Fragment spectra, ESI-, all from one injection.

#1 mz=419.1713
168.0429 (100, C8H8O4-•), 153.0195 (81, C7H5O4-), 207.0663 (73, C11H11O4-), 137.0246 (48, C7H5O3-), 419.1706 (47, precursor), 192.0429 (47, C10H8O4-•), 177.0194 (44, C9H5O4-), 196.0741 (42, C10H12O4-•), 211.0977 (35, C11H15O4-), 178.0274 (19, C9H6O4-•), 181.0509 (15, C9H9O4-), 149.0247 (9, C8H5O3-), 137.9960 (8), 125.9961 (8), 193.0497 (7), 109.0297 (6, C6H5O2-), 110.0011 (6), 97.0297 (6, C5H5O2-), 153.9910 (6), 125.0246 (5, C6H5O3-)
What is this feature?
Composition C22H27O8-; not identified further. Estimated probability 1.00. Collision energy 27.5.

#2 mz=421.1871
179.0352 (100, C9H7O4-), 209.0821 (86, C11H13O4-), 194.0586 (78, C10H10O4-•), 151.0403 (16, C8H7O3-), 123.0455 (8, C7H7O2-), 211.0980 (7, C11H15O4-), 210.0847 (5), 195.0615 (5), 180.0382 (5), 137.0248 (4, C7H5O3-)
Annotation?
Ion C22H29O8-, likely [M-H]- of C22H30O8; structure open. Estimated probability 0.99. Collision energy 27.5.
Chance of each structure for C22H30O8 [M-H]-: COc1cc(C(O)C(C)Oc2c(OC)cc(CCCO)cc2OC)cc(OC)c1O (in silico) 12%; other 88%

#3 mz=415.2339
71.0138 (100, C3H3O2-), 101.0245 (66, C4H5O3-), 59.0138 (51, C2H3O2-), 161.0457 (50, C6H9O5-), 113.0246 (46, C5H5O3-), 85.0295 (40, C4H5O2-), 89.0245 (30, C3H5O3-), 73.0295 (28, C3H5O2-), 345.1918 (14, C17H29O7- loss of C4H6O), 83.0140 (11, C4H3O2-), 99.0088 (11, C4H3O3-), 119.0350 (10, C4H7O4-), 159.0302 (9, C6H7O5-), 55.0188 (7, C3H3O-), 95.0138 (6, C5H3O2-), 159.0666 (6, C7H11O4-), 143.0349 (6, C6H7O4-), 57.0345 (5, C3H5O-), 87.0089 (5, C3H3O3-), 415.2353 (5, precursor)
Best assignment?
Ion C21H35O8-, likely [M-H]- of C21H36O8; structure open. Class: Prenol lipids. Estimated probability 0.96. Collision energy 27.5.

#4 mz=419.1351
249.0770 (100, C13H13O5-), 263.0926 (36, C14H15O5-), 419.1320 (29, precursor), 125.0609 (18, C7H9O2-), 181.0511 (18, C9H9O4-), 181.0869 (18, C10H13O3-), 209.0459 (17, C10H9O5-), 357.1346 (16, C20H21O6- loss of CH2O3), 221.0822 (16, C12H13O4-), 183.0670 (15, C9H11O4-), 111.0453 (14, C6H7O2-), 247.0612 (10, C13H11O5-), 219.0663 (10, C12H11O4-), 195.0300 (9, C9H7O5-), 248.0690 (9), 375.1443 (8, C20H23O7- loss of CO2), 151.0403 (8, C8H7O3-), 293.0663 (8, C14H13O7-), 401.1224 (8), 235.0978 (8, C13H15O4-), 87.0089 (7, C3H3O3-), 209.0809 (7), 235.0616 (5, C12H11O5-), 203.0713 (5, C12H11O3-), 250.0792 (5), 273.0767 (5, C15H13O5-), 59.0138 (5, C2H3O2-), 179.0347 (5, C9H7O4-)
Which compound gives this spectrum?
Ion C21H23O9-, likely [M-H]- of C21H24O9; structure open. Estimated probability 0.98. Collision energy 27.5.

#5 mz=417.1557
417.1555 (100, precursor), 139.0038 (50), 123.0090 (29), 402.1321 (24, C21H22O8-•), 138.0324 (19, C7H6O3-•), 111.0089 (14, C5H3O3-), 127.0038 (13, C5H3O4-), 136.9882 (11), 153.0560 (11, C8H9O3-), 153.0196 (10, C7H5O4-), 83.0140 (7, C4H3O2-), 207.0661 (7, C11H11O4-), 154.0275 (7, C7H6O4-•), 124.0171 (7, C6H4O3-•), 221.0821 (7, C12H13O4-), 205.0509 (7, C11H9O4-), 206.0583 (7, C11H10O4-•), 135.0457 (6, C8H7O2-), 125.0248 (6, C6H5O3-), 139.0401 (6, C7H7O3-), 137.0244 (5, C7H5O3-), 179.0353 (5, C9H7O4-), 189.0556 (5, C11H9O3-), 193.0504 (5, C10H9O4-), 387.1096 (5, C20H19O8- loss of C2H6), 95.0139 (4, C5H3O2-), 112.9882 (4, C4HO4-), 220.0742 (4)
What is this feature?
Ion C22H25O8-, likely [M-H]- of C22H26O8; structure open. Estimated probability 0.98. Collision energy 27.5.

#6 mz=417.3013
417.3016 (100, precursor), 59.0138 (58, C2H3O2-), 181.0505 (5, C9H9O4-), 209.0825 (3, C11H13O4-)
What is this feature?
Composition C26H41O4-; not identified further. Estimated probability 1.00. Collision energy 27.5.

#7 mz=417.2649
248.1054 (100, C14H16O4-•), 417.2646 (80, precursor), 233.0819 (50, C13H13O4-), 263.1288 (30, C15H19O4-), 235.0612 (17, C12H11O5-), 221.1184 (11, C13H17O3-), 249.1088 (7), 220.0736 (4)
Best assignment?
Ion C25H37O5-, likely [M-H]- of C25H38O5; structure open. Estimated probability 0.86. Collision energy 27.5.

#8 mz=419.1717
209.0820 (100, C11H13O4-), 165.0922 (19, C10H13O2-), 197.0820 (9, C10H13O4-), 221.0821 (8, C12H13O4-), 419.1696 (7, precursor), 139.0402 (6, C7H7O3-), 210.0857 (6)
Annotation?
Composition C22H27O8-; not identified further. Class: Organooxygen compounds. Estimated probability 1.00. Collision energy 27.5.

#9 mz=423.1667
165.0558 (100, C9H9O3-), 150.0324 (84, C8H6O3-•), 149.0245 (56, C8H5O3-), 195.0663 (51, C10H11O4-), 375.1448 (40, C20H23O7- loss of CH4O2), 109.0296 (36, C6H5O2-), 227.0927 (26, C11H15O5-), 125.0246 (21, C6H5O3-), 137.0246 (16, C7H5O3-), 164.0484 (14, C9H8O3-•), 169.0144 (13, C7H5O5-), 313.0570 (12, C13H13O9-), 122.0377 (12, C7H6O2-•), 96.9603 (11), 212.0690 (11, C10H12O5-•), 315.1237 (8, C18H19O5-), 300.1022 (7), 255.0305 (6), 121.0296 (6, C7H5O2-), 225.0075 (5), 180.0428 (5), 93.0347 (5, C6H5O-), 151.0382 (5), 152.0476 (4), 376.1477 (4), 59.0137 (4, C2H3O2-)
Best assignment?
Composition C21H27O9-; not identified further. Estimated probability 0.99. Collision energy 27.5.

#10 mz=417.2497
59.0138 (100, C2H3O2-), 71.0139 (77, C3H3O2-), 89.0245 (70, C3H5O3-), 101.0245 (42, C4H5O3-), 417.2495 (42, precursor), 119.0351 (33, C4H7O4-), 113.0246 (31, C5H5O3-), 85.0296 (20, C4H5O2-), 161.0457 (17, C6H9O5-), 179.0566 (10, C6H11O6-), 255.1960 (10, C15H27O3-), 73.0295 (9, C3H5O2-), 143.0352 (5, C6H7O4-), 83.0140 (5, C4H3O2-), 95.0140 (4, C5H3O2-), 58.0058 (4)
Annotation?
Composition C21H37O8-; not identified further. Class: Prenol lipids. Estimated probability 1.00. Collision energy 27.5.

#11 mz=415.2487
247.0975 (100, C14H15O4-), 415.2492 (91, precursor), 219.0664 (21, C12H11O4-), 111.0453 (17, C6H7O2-), 262.1210 (10), 248.1009 (7), 177.0558 (5, C10H9O3-)
Which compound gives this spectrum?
Tentative composition C25H35O5-. Estimated probability 0.90. Collision energy 27.5.
Chance of each structure for C25H36O5 [M-H]-: CC(C)=CCC12CC3C(CC(C(C)(C)O)C3(C)C)(C(=O)C(C(=O)C(C)C)=C1O)C2=O 5%; CC(C)=CCC1=C2OC(C(C)(C)O)CC2(CC=C(C)C)C(=O)C(C(=O)C(C)C)=C1O 5%; other 90%

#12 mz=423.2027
405.1920 (100, C22H29O7- loss of H2O), 379.2129 (40, C21H31O6- loss of CO2), 125.0610 (33, C7H9O2-), 195.0666 (15, C10H11O4-), 222.0896 (15, C12H14O4-•), 193.0869 (13, C11H13O3-), 179.0716 (9, C10H11O3-), 406.1960 (9), 226.0849 (8), 151.0403 (7, C8H7O3-), 57.0346 (7, C3H5O-), 87.0453 (6, C4H7O2-), 380.2146 (5), 351.2174 (5, C20H31O5- loss of C2O3), 99.0816 (4, C6H11O-), 139.0763 (4, C8H11O2-)
Which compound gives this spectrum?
Ion C22H31O8-, likely [M-H]- of C22H32O8; structure open. Estimated probability 0.95. Collision energy 27.5.

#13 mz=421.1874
179.0351 (100, C9H7O4-), 209.0820 (85, C11H13O4-), 194.0585 (77, C10H10O4-•), 151.0403 (18, C8H7O3-), 123.0454 (8, C7H7O2-), 181.0505 (5, C9H9O4-), 210.0855 (5), 211.0980 (5, C11H15O4-), 180.0387 (4), 137.0245 (4, C7H5O3-)
Annotation?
Ion C22H29O8-, likely [M-H]- of C22H30O8; structure open. Estimated probability 0.99. Collision energy 27.5.
Chance of each structure for C22H30O8 [M-H]-: COc1cc(C(O)C(C)Oc2c(OC)cc(CCCO)cc2OC)cc(OC)c1O (in silico) 12%; other 88%

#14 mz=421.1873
179.0350 (100, C9H7O4-), 209.0820 (87, C11H13O4-), 194.0584 (85, C10H10O4-•), 151.0402 (18, C8H7O3-), 211.0976 (10, C11H15O4-), 123.0453 (7, C7H7O2-), 196.0742 (7), 180.0386 (5), 137.0246 (5, C7H5O3-), 210.0857 (4)
What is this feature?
Ion C22H29O8-, likely [M-H]- of C22H30O8; structure open. Estimated probability 0.99. Collision energy 27.5.
Chance of each structure for C22H30O8 [M-H]-: COc1cc(C(O)C(C)Oc2c(OC)cc(CCCO)cc2OC)cc(OC)c1O (in silico) 12%; other 88%

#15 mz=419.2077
209.0820 (100, C11H13O4-), 419.2071 (21, precursor), 165.0922 (19, C10H13O2-), 263.1291 (14, C15H19O4-), 139.0402 (7, C7H7O3-), 111.0453 (7, C6H7O2-), 249.1133 (7, C14H17O4-), 234.0529 (5), 210.0852 (5), 181.0871 (5, C10H13O3-), 207.0664 (5, C11H11O4-), 305.1031 (4, C16H17O6-)
Best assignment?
Tentative composition C23H31O7-. Estimated probability 0.84. Collision energy 27.5.

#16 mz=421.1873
211.0977 (100, C11H15O4-), 181.0508 (71, C9H9O4-), 196.0742 (69, C10H12O4-•), 212.1011 (6)
Annotation?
Composition C22H29O8-; not identified further. Estimated probability 0.99. Collision energy 27.5.

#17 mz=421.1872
181.0871 (100, C10H13O3-), 85.0660 (99, C5H9O-), 377.1972 (83, C21H29O6- loss of CO2), 141.0559 (68, C7H9O3-), 57.0345 (31, C3H5O-), 185.0457 (18, C8H9O5-), 125.0248 (18, C6H5O3-), 378.2012 (16), 169.0143 (16, C7H5O5-), 209.0819 (12, C11H13O4-), 319.1546 (12, C18H23O5-), 313.0568 (11), 111.0452 (9, C6H7O2-), 421.1839 (9, precursor), 113.0973 (9, C7H13O-), 113.0611 (9, C6H9O2-), 87.0451 (8, C4H7O2-), 182.0905 (8), 195.1033 (6, C11H15O3-), 249.1502 (6, C15H21O3-), 101.0612 (5, C5H9O2-), 235.1338 (5, C14H19O3-), 309.0979 (5, C15H17O7-), 97.0661 (5, C6H9O-), 111.0087 (5, C5H3O3-), 181.0519 (4), 183.0667 (4, C9H11O4-), 126.0327 (4)
Annotation?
Ion C22H29O8-, likely [M-H]- of C22H30O8; structure open. Estimated probability 0.97. Collision energy 27.5.

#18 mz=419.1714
225.0770 (100, C11H13O5-), 183.0663 (20, C9H11O4-), 181.0872 (19, C10H13O3-), 207.0663 (10, C11H11O4-), 237.0773 (9, C12H13O5-), 195.0664 (8, C10H11O4-), 111.0452 (8, C6H7O2-), 226.0803 (7), 113.0246 (6, C5H5O3-), 179.0713 (5, C10H11O3-), 209.0821 (5, C11H13O4-), 221.0452 (4, C11H9O5-)
What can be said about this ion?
Ion C22H27O8-, likely [M-H]- of C22H28O8; structure open. Estimated probability 0.97. Collision energy 27.5.

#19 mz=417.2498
59.0138 (100, C2H3O2-), 71.0139 (85, C3H3O2-), 89.0245 (67, C3H5O3-), 101.0245 (60, C4H5O3-), 417.2497 (54, precursor), 113.0247 (33, C5H5O3-), 119.0351 (33, C4H7O4-), 85.0296 (28, C4H5O2-), 161.0458 (25, C6H9O5-), 73.0296 (14, C3H5O2-), 179.0564 (11, C6H11O6-), 255.1962 (10, C15H27O3-), 83.0138 (6, C4H3O2-), 143.0353 (6, C6H7O4-), 95.0140 (6, C5H3O2-), 99.0089 (6, C4H3O3-), 72.9931 (5, C2HO3-), 159.0302 (5, C6H7O5-), 87.0089 (4, C3H3O3-), 131.0350 (4, C5H7O4-), 55.0187 (4, C3H3O-)
What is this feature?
Composition C21H37O8-; not identified further. Class: Prenol lipids. Estimated probability 1.00. Collision energy 27.5.

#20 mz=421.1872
211.0977 (100, C11H15O4-), 181.0508 (91, C9H9O4-), 196.0741 (69, C10H12O4-•), 255.0665 (32), 193.0506 (18, C10H9O4-), 139.0402 (14, C7H7O3-), 209.0451 (14, C10H9O5-), 125.0246 (11, C6H5O3-), 178.0275 (10, C9H6O4-•), 154.0273 (10), 137.0244 (9, C7H5O3-), 377.1031 (8), 177.0190 (8, C9H5O4-), 109.0296 (8, C6H5O2-), 194.0218 (7), 267.0667 (7), 139.0034 (7), 195.0660 (6, C10H11O4-), 124.0167 (6), 151.0403 (6, C8H7O3-), 153.0556 (6, C8H9O3-), 212.1005 (6), 253.0500 (5), 392.9879 (5), 69.0448 (5), 406.1630 (5), 197.0782 (5), 179.0353 (4, C9H7O4-)
What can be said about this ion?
Ion C22H29O8-, likely [M-H]- of C22H30O8; structure open. Estimated probability 0.99. Collision energy 27.5.

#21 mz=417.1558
417.1555 (100, precursor), 181.0872 (70, C10H13O3-), 305.1034 (70, C16H17O6-), 111.0453 (39, C6H7O2-), 183.0664 (39, C9H11O4-), 399.1451 (33, C22H23O7- loss of H2O), 111.0089 (28, C5H3O3-), 355.1551 (24, C21H23O5- loss of CH2O3), 340.1317 (20, C20H20O5-•), 113.0974 (10, C7H13O-), 219.0664 (9, C12H11O4-), 246.0901 (8, C14H14O4-•), 207.1024 (8, C12H15O3-), 85.0296 (7, C4H5O2-), 277.1085 (7, C15H17O5-), 83.0140 (6, C4H3O2-), 231.0670 (6, C13H11O4-), 181.0525 (5), 306.1076 (5), 261.1135 (5, C15H17O4-), 165.0559 (4, C9H9O3-), 400.1481 (4), 373.1651 (4, C21H25O6- loss of CO2), 68.9661 (4), 59.0139 (4, C2H3O2-), 95.0503 (4, C6H7O-), 197.0813 (4, C10H13O4-), 182.0912 (4)
What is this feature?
Ion C22H25O8-, likely [M-H]- of C22H26O8; structure open. Estimated probability 0.99. Collision energy 27.5.

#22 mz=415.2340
71.0138 (100, C3H3O2-), 59.0138 (68, C2H3O2-), 101.0245 (67, C4H5O3-), 89.0245 (47, C3H5O3-), 161.0457 (46, C6H9O5-), 113.0246 (41, C5H5O3-), 85.0296 (40, C4H5O2-), 73.0295 (24, C3H5O2-), 119.0350 (19, C4H7O4-), 165.1287 (13, C11H17O-), 83.0140 (12, C4H3O2-), 99.0088 (11, C4H3O3-), 183.1394 (10, C11H19O2-), 415.2346 (10, precursor), 87.0088 (9, C3H3O3-), 95.0139 (8, C5H3O2-), 159.0300 (7, C6H7O5-), 57.0345 (7, C3H5O-), 345.1923 (7, C17H29O7- loss of C4H6O), 303.1474 (6), 55.0188 (5, C3H3O-), 143.0345 (5, C6H7O4-), 253.1809 (5, C15H25O3-), 58.0060 (5)
Annotation?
Ion C21H35O8-, likely [M-H]- of C21H36O8; structure open. Class: Prenol lipids. Estimated probability 0.96. Collision energy 27.5.

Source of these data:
Species named by the depositors: Callistemon rigidus
MS platform: Q Exactive
Title: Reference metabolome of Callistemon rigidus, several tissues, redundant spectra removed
